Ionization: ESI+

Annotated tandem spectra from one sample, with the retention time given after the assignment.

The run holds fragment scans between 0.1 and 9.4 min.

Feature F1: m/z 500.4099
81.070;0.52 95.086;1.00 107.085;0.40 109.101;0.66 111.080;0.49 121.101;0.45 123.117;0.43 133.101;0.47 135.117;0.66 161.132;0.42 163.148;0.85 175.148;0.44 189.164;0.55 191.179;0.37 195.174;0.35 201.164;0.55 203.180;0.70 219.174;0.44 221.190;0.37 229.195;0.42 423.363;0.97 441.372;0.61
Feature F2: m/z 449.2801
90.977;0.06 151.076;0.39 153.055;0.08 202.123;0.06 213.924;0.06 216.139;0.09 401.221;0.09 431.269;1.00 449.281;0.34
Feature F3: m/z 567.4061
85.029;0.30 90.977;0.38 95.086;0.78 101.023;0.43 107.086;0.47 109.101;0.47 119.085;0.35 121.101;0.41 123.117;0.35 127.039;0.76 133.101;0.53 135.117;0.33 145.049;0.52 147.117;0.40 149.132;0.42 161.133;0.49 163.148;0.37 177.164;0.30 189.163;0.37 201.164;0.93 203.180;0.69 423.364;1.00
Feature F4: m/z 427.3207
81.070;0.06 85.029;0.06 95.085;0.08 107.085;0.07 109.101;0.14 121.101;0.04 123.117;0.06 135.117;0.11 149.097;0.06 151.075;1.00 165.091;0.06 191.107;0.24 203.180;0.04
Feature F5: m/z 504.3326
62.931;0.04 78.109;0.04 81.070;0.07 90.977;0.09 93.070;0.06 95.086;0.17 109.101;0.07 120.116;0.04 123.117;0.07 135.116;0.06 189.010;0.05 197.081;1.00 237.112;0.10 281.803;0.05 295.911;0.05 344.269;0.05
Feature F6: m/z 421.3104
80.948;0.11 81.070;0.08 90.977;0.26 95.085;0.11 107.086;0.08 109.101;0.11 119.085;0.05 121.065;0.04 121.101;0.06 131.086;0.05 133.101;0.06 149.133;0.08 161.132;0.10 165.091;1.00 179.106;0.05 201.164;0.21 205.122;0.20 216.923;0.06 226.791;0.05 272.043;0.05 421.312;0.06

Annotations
F1 (500.4099): Ion formula probably C32H54NO3+. Observed at 7.0 min.
Fragment ions: 81.070: C6H9+; 95.086: C7H11+; 107.085: C8H11+; 109.101: C8H13+; 111.080: C7H11O+; 121.101: C9H13+; 123.117: C9H15+; 133.101: C10H13+; 135.117: C10H15+; 161.132: C12H17+; 163.148: C12H19+; 175.148: C13H19+; 189.164: C14H21+; 191.179: C14H23+; 195.174: C13H23O+; 201.164: C15H21+; 203.180: C15H23+; 219.174: C15H23O+; 221.190: C15H25O+; 229.195: C17H25+; 423.363: C30H47O+ (loss of C2H7NO2); 441.372: C30H49O2+ (loss of C2H5NO)
F2 (449.2801): Composition C28H37N2O3+; not identified further. Observed at 7.5 min.
Fragment ions: 151.076: C9H11O2+; 153.055: C8H9O3+; 202.123: C13H16NO+; 216.139: C14H18NO+; 401.221: C26H29N2O2+ (loss of C2H8O); 431.269: C28H35N2O2+ (loss of H2O); 449.281: precursor
F3 (567.4061): Composition C36H55O5+; not identified further. Likely class: Prenol lipids. Observed at 7.5 min.
Fragment ions: 85.029: C4H5O2+; 95.086: C7H11+; 101.023: C4H5O3+; 107.086: C8H11+; 109.101: C8H13+; 119.085: C9H11+; 121.101: C9H13+; 123.117: C9H15+; 127.039: C6H7O3+; 133.101: C10H13+; 135.117: C10H15+; 145.049: C6H9O4+; 147.117: C11H15+; 149.132: C11H17+; 161.133: C12H17+; 163.148: C12H19+; 177.164: C13H21+; 189.163: C14H21+; 201.164: C15H21+; 203.180: C15H23+; 423.364: C30H47O+
F4 (427.3207): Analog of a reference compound (CC(C)=CCCC(C)=CCCC(C)=CCC=C(C)CCc1cc(O)cc(O)c1O); mass difference +28.0313, +C2H4. Ion C28H43O3+, neutral C28H42O3. The link is tentative. Observed at 6.9 min.
Fragment ions: 81.070: C6H9+; 95.085: C7H11+; 107.085: C8H11+; 109.101: C8H13+; 121.101: C9H13+; 123.117: C9H15+; 135.117: C10H15+; 151.075: C9H11O2+; 165.091: C10H13O2+; 191.107: C12H15O2+; 203.180: C15H23+
F5 (504.3326): Composition C29H46NO6+; not identified further. Observed at 7.7 min.
Fragment ions: 81.070: C6H9+; 93.070: C7H9+; 95.086: C7H11+; 109.101: C8H13+; 123.117: C9H15+; 135.116: C10H15+; 197.081: C10H13O4+; 237.112: C13H17O4+
F6 (421.3104): Composition C29H41O2+; not identified further. Observed at 7.3 min.
Possible structures (probability): 0.19 CC(C)=CCCC(C)=CC=CC(C)=CC=CC1(C)CCc2c(C)c(O)c(C)c(C)c2O1 as [M+H]+; 0.08 COc1cc(C)c(OC)c(CC=C(C)CC(O)C=C(C)CCC=C(C)C(O)CC=C(C)C)c1 as [M+H-2H2O]+ (in silico); 0.73 none of these
Fragment ions: 81.070: C6H9+; 95.085: C7H11+; 107.086: C8H11+; 109.101: C8H13+; 119.085: C9H11+; 121.065: C8H9O+; 121.101: C9H13+; 131.086: C10H11+; 133.101: C10H13+; 149.133: C11H17+; 161.132: C12H17+; 165.091: C10H13O2+; 179.106: C11H15O2+; 201.164: C15H21+; 205.122: C13H17O2+; 421.312: precursor
